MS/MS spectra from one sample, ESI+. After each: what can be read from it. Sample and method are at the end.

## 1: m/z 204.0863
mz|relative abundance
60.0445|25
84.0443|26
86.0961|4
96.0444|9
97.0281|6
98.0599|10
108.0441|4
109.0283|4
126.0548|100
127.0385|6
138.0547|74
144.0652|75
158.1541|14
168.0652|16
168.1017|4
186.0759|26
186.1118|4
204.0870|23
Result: Ion formula C8H14NO5+; adduct and structure open. Class: Organooxygen compounds. It comes off at 8.0 min.
Peak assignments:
  204.0870 = C8H14NO5+ precursor
  186.0759 = C8H12NO4+ (loss of H2O)
  168.0652 = C8H10NO3+ (loss of 2 H2O)
  144.0652 = C6H10NO3+ (loss of C2H4O2)
  138.0547 = C7H8NO2+ (loss of CH6O3)
  127.0385 = C6H7O3+ (loss of C2H7NO2)
  126.0548 = C6H8NO2+ (loss of C2H6O3)
  109.0283 = C6H5O2+ (loss of C2H9NO3)
  108.0441 = C6H6NO+ (loss of C2H8O4)
  98.0599 = C5H8NO+
  97.0281 = C5H5O2+
  96.0444 = C5H6NO+
  86.0961 = C5H12N+
  84.0443 = C4H6NO+
  60.0445 = C2H6NO+

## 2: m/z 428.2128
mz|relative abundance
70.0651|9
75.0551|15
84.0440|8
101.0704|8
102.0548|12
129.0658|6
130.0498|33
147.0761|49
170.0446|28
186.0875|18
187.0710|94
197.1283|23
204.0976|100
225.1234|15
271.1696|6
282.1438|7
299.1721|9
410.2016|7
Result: Likely formula C18H29N5O7 ([M+H]+, ion C18H30N5O7+). Class: Polypeptides. It comes off at 8.4 min.
Peak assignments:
  410.2016 = C18H28N5O6+ (loss of H2O)
  282.1438 = C13H20N3O4+
  225.1234 = C11H17N2O3+
  204.0976 = C7H14N3O4+
  197.1283 = C10H17N2O2+
  187.0710 = C7H11N2O4+
  186.0875 = C7H12N3O3+
  170.0446 = C7H8NO4+
  147.0761 = C5H11N2O3+
  130.0498 = C5H8NO3+
  129.0658 = C5H9N2O2+
  102.0548 = C4H8NO2+
  101.0704 = C4H9N2O+
  84.0440 = C4H6NO+
  75.0551 = C2H7N2O+
  70.0651 = C4H8N+

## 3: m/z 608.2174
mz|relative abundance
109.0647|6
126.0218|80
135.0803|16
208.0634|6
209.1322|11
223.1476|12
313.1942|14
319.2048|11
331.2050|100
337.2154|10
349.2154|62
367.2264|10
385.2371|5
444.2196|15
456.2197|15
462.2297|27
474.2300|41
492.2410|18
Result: Likely formula C26H41NO11S2 ([M+H]+, ion C26H42NO11S2+). Class: Steroids and steroid derivatives. It comes off at 8.1 min.
Peak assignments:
  462.2297 = C25H36NO5S+
  444.2196 = C25H34NO4S+
  385.2371 = C24H33O4+
  367.2264 = C24H31O3+
  349.2154 = C24H29O2+
  337.2154 = C23H29O2+
  331.2050 = C24H27O+
  319.2048 = C23H27O+
  313.1942 = C24H25+
  223.1476 = C17H19+
  209.1322 = C16H17+
  208.0634 = C7H14NO4S+
  135.0803 = C9H11O+
  126.0218 = C2H8NO3S+
  109.0647 = C7H9O+

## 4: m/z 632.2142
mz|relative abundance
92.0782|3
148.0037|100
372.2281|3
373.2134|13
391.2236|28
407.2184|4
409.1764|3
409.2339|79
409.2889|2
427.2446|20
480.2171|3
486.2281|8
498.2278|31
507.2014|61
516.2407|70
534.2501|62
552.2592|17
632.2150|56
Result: Likely formula C26H43NO11S2 ([M+Na]+, ion C26H43NNaO11S2+). Class: Steroids and steroid derivatives. It comes off at 8.1 min.
Peak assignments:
  632.2150 = C26H43NNaO11S2+ precursor
  552.2592 = C26H43NNaO8S+ (loss of SO3)
  534.2501 = C26H41NNaO7S+ (loss of H2O4S)
  507.2014 = C24H36NaO8S+
  498.2278 = C25H38O8S+•

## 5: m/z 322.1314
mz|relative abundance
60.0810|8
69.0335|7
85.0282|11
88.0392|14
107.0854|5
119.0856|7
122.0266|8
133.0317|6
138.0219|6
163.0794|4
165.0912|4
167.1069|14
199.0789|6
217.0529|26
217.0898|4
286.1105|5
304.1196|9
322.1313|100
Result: Ion formula probably C13H24NO6S+. This ion alone may not settle the call. It comes off at 8.1 min.
Peak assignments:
  322.1313 = C13H24NO6S+ precursor
  286.1105 = C13H20NO4S+ (loss of 2 H2O)
  217.0898 = C10H17O3S+
  217.0529 = C9H13O4S+
  199.0789 = C10H15O2S+
  167.1069 = C10H15O2+
  165.0912 = C10H13O2+
  163.0794 = C7H15O2S+
  138.0219 = C3H8NO3S+
  133.0317 = C5H9O2S+
  122.0266 = C3H8NO2S+
  119.0856 = C9H11+
  107.0854 = C8H11+
  88.0392 = C3H6NO2+
  85.0282 = C4H5O2+
  69.0335 = C4H5O+
  60.0810 = C3H10N+

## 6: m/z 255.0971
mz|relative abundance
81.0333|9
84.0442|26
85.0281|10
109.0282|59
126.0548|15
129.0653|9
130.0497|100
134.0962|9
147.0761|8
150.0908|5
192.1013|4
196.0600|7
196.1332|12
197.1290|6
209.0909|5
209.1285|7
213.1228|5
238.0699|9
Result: Ion formula C11H15N2O5+; adduct and structure open. Class: Carboxylic acids and derivatives. It comes off at 7.9 min.
Peak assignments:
  238.0699 = C11H12NO5+ (loss of NH3)
  209.0909 = C10H13N2O3+ (loss of CH2O2)
  196.0600 = C9H10NO4+ (loss of C2H5NO)
  150.0908 = C9H12NO+
  147.0761 = C5H11N2O3+
  134.0962 = C9H12N+
  130.0497 = C5H8NO3+
  129.0653 = C5H9N2O2+
  126.0548 = C6H8NO2+
  109.0282 = C6H5O2+
  85.0281 = C4H5O2+
  84.0442 = C4H6NO+
  81.0333 = C5H5O+

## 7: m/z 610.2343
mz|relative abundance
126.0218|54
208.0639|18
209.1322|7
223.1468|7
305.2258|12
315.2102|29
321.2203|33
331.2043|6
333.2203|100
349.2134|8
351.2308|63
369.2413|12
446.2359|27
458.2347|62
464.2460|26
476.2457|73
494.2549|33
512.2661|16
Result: Likely formula C26H43NO11S2 ([M+H]+, ion C26H44NO11S2+). Class: Steroids and steroid derivatives. It comes off at 7.9 min.
Peak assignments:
  512.2661 = C26H42NO7S+ (loss of H2O4S)
  464.2460 = C25H38NO5S+
  446.2359 = C25H36NO4S+
  369.2413 = C24H33O3+
  351.2308 = C24H31O2+
  333.2203 = C24H29O+
  331.2043 = C24H27O+
  321.2203 = C23H29O+
  315.2102 = C24H27+
  305.2258 = C23H29+
  209.1322 = C16H17+
  208.0639 = C7H14NO4S+
  126.0218 = C2H8NO3S+

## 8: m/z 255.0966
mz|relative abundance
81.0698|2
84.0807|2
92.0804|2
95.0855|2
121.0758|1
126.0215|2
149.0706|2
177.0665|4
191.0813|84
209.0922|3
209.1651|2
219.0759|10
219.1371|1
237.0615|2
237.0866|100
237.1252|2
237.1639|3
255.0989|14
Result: Ion formula C11H15N2O5+; adduct and structure open. It comes off at 8.3 min.
Peak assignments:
  255.0989 = C11H15N2O5+ precursor
  237.0866 = C11H13N2O4+ (loss of H2O)
  219.0759 = C11H11N2O3+ (loss of 2 H2O)
  191.0813 = C10H11N2O2+ (loss of CH2O2 + H2O)

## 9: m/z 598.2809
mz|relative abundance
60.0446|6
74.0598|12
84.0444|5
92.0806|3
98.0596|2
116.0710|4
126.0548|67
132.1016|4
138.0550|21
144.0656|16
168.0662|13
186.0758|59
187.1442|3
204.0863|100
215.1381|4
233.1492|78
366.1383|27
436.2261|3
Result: Likely formula C24H43N3O14 ([M+H]+, ion C24H44N3O14+). Class: Organooxygen compounds. It comes off at 7.9 min.
Peak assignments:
  366.1383 = C14H24NO10+
  233.1492 = C10H21N2O4+
  215.1381 = C10H19N2O3+
  204.0863 = C8H14NO5+
  186.0758 = C8H12NO4+
  168.0662 = C8H10NO3+
  144.0656 = C6H10NO3+
  138.0550 = C7H8NO2+
  132.1016 = C6H14NO2+
  126.0548 = C6H8NO2+
  116.0710 = C5H10NO2+
  84.0444 = C4H6NO+
  74.0598 = C3H8NO+
  60.0446 = C2H6NO+
Possible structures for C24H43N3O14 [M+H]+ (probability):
  CCC(C)C(NC(=O)C(N)C(C)OC1OC(CO)C(O)C(OC2OC(CO)C(O)C(O)C2O)C1NC(C)=O)C(=O)O (in silico) (0.08)
  CC(=O)NC1C(OC(C)C(N)C(=O)NC(CC(C)C)C(=O)O)OC(CO)C(O)C1OC1OC(CO)C(O)C(O)C1O (in silico) (0.04)
  none of these (0.88)

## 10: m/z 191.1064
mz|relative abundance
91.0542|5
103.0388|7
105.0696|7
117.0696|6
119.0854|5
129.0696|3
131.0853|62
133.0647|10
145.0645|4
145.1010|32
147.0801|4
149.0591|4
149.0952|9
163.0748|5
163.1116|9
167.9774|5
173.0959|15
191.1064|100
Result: Ion formula C12H15O2+; adduct and structure open. It comes off at 8.1 min.
Peak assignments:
  191.1064 = C12H15O2+ precursor
  173.0959 = C12H13O+ (loss of H2O)
  163.1116 = C11H15O+ (loss of CO)
  163.0748 = C10H11O2+ (loss of C2H4)
  149.0952 = C10H13O+ (loss of C2H2O)
  149.0591 = C9H9O2+ (loss of C3H6)
  147.0801 = C10H11O+ (loss of C2H4O)
  145.1010 = C11H13+ (loss of CH2O2)
  145.0645 = C10H9O+ (loss of C2H6O)
  133.0647 = C9H9O+ (loss of C3H6O)
  131.0853 = C10H11+ (loss of C2H4O2)
  129.0696 = C10H9+ (loss of C2H6O2)
  119.0854 = C9H11+ (loss of C3H4O2)
  117.0696 = C9H9+ (loss of C3H6O2)
  105.0696 = C8H9+ (loss of C4H6O2)
  91.0542 = C7H7+
Possible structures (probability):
  CCC=Cc1oc(O)c2c1CCC=C2 as [M+H]+ (0.09)
  O=C1CC2CCC(=O)C2CC=CCCO1 as [M+H-H2O]+ (0.05)
  O=C(O)CCCCCCC1=CC=CC1=O as [M+H-H2O]+ (in silico) (0.04)
  none of these (0.82)

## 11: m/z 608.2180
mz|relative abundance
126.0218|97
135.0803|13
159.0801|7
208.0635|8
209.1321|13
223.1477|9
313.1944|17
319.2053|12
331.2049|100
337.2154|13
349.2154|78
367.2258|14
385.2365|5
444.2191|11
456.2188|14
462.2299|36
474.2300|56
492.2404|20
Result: Likely formula C26H41NO11S2 ([M+H]+, ion C26H42NO11S2+). Class: Steroids and steroid derivatives. It comes off at 8.2 min.
Peak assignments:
  462.2299 = C25H36NO5S+
  444.2191 = C25H34NO4S+
  385.2365 = C24H33O4+
  367.2258 = C24H31O3+
  349.2154 = C24H29O2+
  337.2154 = C23H29O2+
  331.2049 = C24H27O+
  319.2053 = C23H27O+
  313.1944 = C24H25+
  223.1477 = C17H19+
  209.1321 = C16H17+
  208.0635 = C7H14NO4S+
  159.0801 = C11H11O+
  135.0803 = C9H11O+
  126.0218 = C2H8NO3S+

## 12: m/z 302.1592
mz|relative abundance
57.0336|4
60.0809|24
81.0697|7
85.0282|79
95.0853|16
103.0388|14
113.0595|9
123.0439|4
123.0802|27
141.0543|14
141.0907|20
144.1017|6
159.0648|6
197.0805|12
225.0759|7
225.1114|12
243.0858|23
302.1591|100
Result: acylcarnitine; CAR 7:2;O2; C14H23NO6; [M+H]+. Only the carbons, unsaturation and extra oxygens of the chain are known. It comes off at 8.0 min.
Peak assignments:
  302.1591 = C14H24NO6+ precursor
  243.0858 = C11H15O6+ (loss of C3H9N)
  225.1114 = C12H17O4+ (loss of C2H7NO2)
  225.0759 = C11H13O5+ (loss of C3H11NO)
  197.0805 = C10H13O4+
  159.0648 = C7H11O4+
  144.1017 = C7H14NO2+
  141.0907 = C8H13O2+
  141.0543 = C7H9O3+
  123.0802 = C8H11O+
  123.0439 = C7H7O2+
  113.0595 = C6H9O2+
  103.0388 = C4H7O3+
  95.0853 = C7H11+
  85.0282 = C4H5O2+
  81.0697 = C6H9+
  60.0809 = C3H10N+
  57.0336 = C3H5O+

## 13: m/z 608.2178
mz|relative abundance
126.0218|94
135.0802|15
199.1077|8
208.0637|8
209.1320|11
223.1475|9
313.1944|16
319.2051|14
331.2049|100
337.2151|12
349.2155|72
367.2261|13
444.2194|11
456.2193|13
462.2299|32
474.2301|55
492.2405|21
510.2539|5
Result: Likely formula C26H41NO11S2 ([M+H]+, ion C26H42NO11S2+). Class: Steroids and steroid derivatives. It comes off at 8.3 min.
Peak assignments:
  462.2299 = C25H36NO5S+
  444.2194 = C25H34NO4S+
  367.2261 = C24H31O3+
  349.2155 = C24H29O2+
  337.2151 = C23H29O2+
  331.2049 = C24H27O+
  319.2051 = C23H27O+
  313.1944 = C24H25+
  223.1475 = C17H19+
  209.1320 = C16H17+
  208.0637 = C7H14NO4S+
  135.0802 = C9H11O+
  126.0218 = C2H8NO3S+

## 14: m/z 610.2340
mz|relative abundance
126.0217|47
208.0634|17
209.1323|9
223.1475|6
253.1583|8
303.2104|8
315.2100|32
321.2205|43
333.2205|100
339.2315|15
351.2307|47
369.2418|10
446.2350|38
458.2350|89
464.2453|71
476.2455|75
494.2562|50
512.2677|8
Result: Likely formula C26H43NO11S2 ([M+H]+, ion C26H44NO11S2+). Class: Steroids and steroid derivatives. It comes off at 8.0 min.
Peak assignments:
  512.2677 = C26H42NO7S+ (loss of H2O4S)
  464.2453 = C25H38NO5S+
  446.2350 = C25H36NO4S+
  369.2418 = C24H33O3+
  351.2307 = C24H31O2+
  339.2315 = C23H31O2+
  333.2205 = C24H29O+
  321.2205 = C23H29O+
  315.2100 = C24H27+
  303.2104 = C23H27+
  253.1583 = C18H21O+
  223.1475 = C17H19+
  209.1323 = C16H17+
  208.0634 = C7H14NO4S+
  126.0217 = C2H8NO3S+

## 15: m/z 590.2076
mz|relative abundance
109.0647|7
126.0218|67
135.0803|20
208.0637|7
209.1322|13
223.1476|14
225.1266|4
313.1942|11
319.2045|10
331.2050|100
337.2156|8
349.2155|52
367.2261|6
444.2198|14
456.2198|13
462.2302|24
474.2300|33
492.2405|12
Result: Ion formula C26H40NO10S2+; adduct and structure open. Class: Steroids and steroid derivatives. It comes off at 8.1 min.
Peak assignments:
  492.2405 = C26H38NO6S+ (loss of H2O4S)
  462.2302 = C25H36NO5S+
  444.2198 = C25H34NO4S+
  367.2261 = C24H31O3+
  349.2155 = C24H29O2+
  337.2156 = C23H29O2+
  331.2050 = C24H27O+
  319.2045 = C23H27O+
  313.1942 = C24H25+
  223.1476 = C17H19+
  209.1322 = C16H17+
  208.0637 = C7H14NO4S+
  135.0803 = C9H11O+
  126.0218 = C2H8NO3S+
  109.0647 = C7H9O+

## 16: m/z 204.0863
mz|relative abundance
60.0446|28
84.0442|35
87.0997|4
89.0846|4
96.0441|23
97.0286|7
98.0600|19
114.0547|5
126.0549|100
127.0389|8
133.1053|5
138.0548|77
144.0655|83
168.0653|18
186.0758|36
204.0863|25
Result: Ion formula C8H14NO5+; adduct and structure open. Class: Organooxygen compounds. It comes off at 7.8 min.
Peak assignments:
  204.0863 = C8H14NO5+ precursor
  186.0758 = C8H12NO4+ (loss of H2O)
  168.0653 = C8H10NO3+ (loss of 2 H2O)
  144.0655 = C6H10NO3+ (loss of C2H4O2)
  138.0548 = C7H8NO2+ (loss of CH6O3)
  127.0389 = C6H7O3+ (loss of C2H7NO2)
  126.0549 = C6H8NO2+ (loss of C2H6O3)
  114.0547 = C5H8NO2+ (loss of C3H6O3)
  98.0600 = C5H8NO+
  97.0286 = C5H5O2+
  96.0441 = C5H6NO+
  84.0442 = C4H6NO+
  60.0446 = C2H6NO+

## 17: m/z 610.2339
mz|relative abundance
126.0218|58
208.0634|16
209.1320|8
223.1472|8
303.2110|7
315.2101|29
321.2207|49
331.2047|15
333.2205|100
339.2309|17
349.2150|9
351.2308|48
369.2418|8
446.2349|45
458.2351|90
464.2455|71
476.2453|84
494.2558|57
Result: Likely formula C26H43NO11S2 ([M+H]+, ion C26H44NO11S2+). Class: Steroids and steroid derivatives. It comes off at 8.3 min.
Peak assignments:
  464.2455 = C25H38NO5S+
  446.2349 = C25H36NO4S+
  369.2418 = C24H33O3+
  351.2308 = C24H31O2+
  349.2150 = C24H29O2+
  339.2309 = C23H31O2+
  333.2205 = C24H29O+
  331.2047 = C24H27O+
  321.2207 = C23H29O+
  315.2101 = C24H27+
  303.2110 = C23H27+
  223.1472 = C17H19+
  209.1320 = C16H17+
  208.0634 = C7H14NO4S+
  126.0218 = C2H8NO3S+

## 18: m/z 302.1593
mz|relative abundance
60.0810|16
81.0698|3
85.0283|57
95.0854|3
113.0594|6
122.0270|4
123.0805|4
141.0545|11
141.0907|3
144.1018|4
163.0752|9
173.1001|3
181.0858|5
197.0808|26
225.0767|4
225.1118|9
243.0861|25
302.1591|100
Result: [M+H]+ of CAR 7:2;O2, C14H23NO6 (rule-based lipid annotation). It comes off at 8.1 min.
Peak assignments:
  302.1591 = C14H24NO6+ precursor
  243.0861 = C11H15O6+ (loss of C3H9N)
  225.1118 = C12H17O4+ (loss of C2H7NO2)
  197.0808 = C10H13O4+
  181.0858 = C10H13O3+
  163.0752 = C10H11O2+
  144.1018 = C7H14NO2+
  141.0907 = C8H13O2+
  141.0545 = C7H9O3+
  123.0805 = C8H11O+
  113.0594 = C6H9O2+
  95.0854 = C7H11+
  85.0283 = C4H5O2+
  81.0698 = C6H9+
  60.0810 = C3H10N+

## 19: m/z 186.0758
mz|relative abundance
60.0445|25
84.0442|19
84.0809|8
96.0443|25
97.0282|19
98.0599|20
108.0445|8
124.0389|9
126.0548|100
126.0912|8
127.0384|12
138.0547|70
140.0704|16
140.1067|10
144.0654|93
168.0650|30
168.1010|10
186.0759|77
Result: Ion formula C8H12NO4+; adduct and structure open. Class: Organooxygen compounds. It comes off at 8.0 min.
Peak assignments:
  186.0759 = C8H12NO4+ precursor
  168.0650 = C8H10NO3+ (loss of H2O)
  144.0654 = C6H10NO3+ (loss of C2H2O)
  140.0704 = C7H10NO2+ (loss of CH2O2)
  138.0547 = C7H8NO2+ (loss of CH4O2)
  127.0384 = C6H7O3+ (loss of C2H5NO)
  126.0548 = C6H8NO2+ (loss of C2H4O2)
  124.0389 = C6H6NO2+ (loss of C2H6O2)
  108.0445 = C6H6NO+ (loss of C2H6O3)
  98.0599 = C5H8NO+ (loss of C3H4O3)
  97.0282 = C5H5O2+ (loss of C3H7NO2)
  96.0443 = C5H6NO+ (loss of C3H6O3)
  84.0809 = C5H10N+
  84.0442 = C4H6NO+
  60.0445 = C2H6NO+

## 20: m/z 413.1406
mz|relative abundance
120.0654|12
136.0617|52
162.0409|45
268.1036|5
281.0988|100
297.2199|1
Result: Neutral formula C15H20N6O8 ([M+H]+); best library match N6-Threonylcarbamoyladenosine, SMILES CC(O)C(NC(=O)Nc1ncnc2c1ncn2C1OC(CO)C(O)C1O)C(=O)O. Compound class: Nucleosides, nucleotides, and analogues / Purine nucleosides. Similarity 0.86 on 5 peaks. It comes off at 8.2 min.
Peak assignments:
  281.0988 = C10H13N6O4+ (*n1cnc2c(NC(=O)NC(C(=O)O)C(C)O)ncnc21)
  268.1036 = C10H14N5O4+ (*Nc1ncnc2c1ncn2C1OC(CO)C(O)C1O)
  162.0409 = C6H4N5O+
  136.0617 = C5H6N5+ protonated adenine
  120.0654 = C4H10NO3+ (*NC(C(=O)O)C(C)O)

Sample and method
Species: Homo sapiens
Method: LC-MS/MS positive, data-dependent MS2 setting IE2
Material: meconium
Project: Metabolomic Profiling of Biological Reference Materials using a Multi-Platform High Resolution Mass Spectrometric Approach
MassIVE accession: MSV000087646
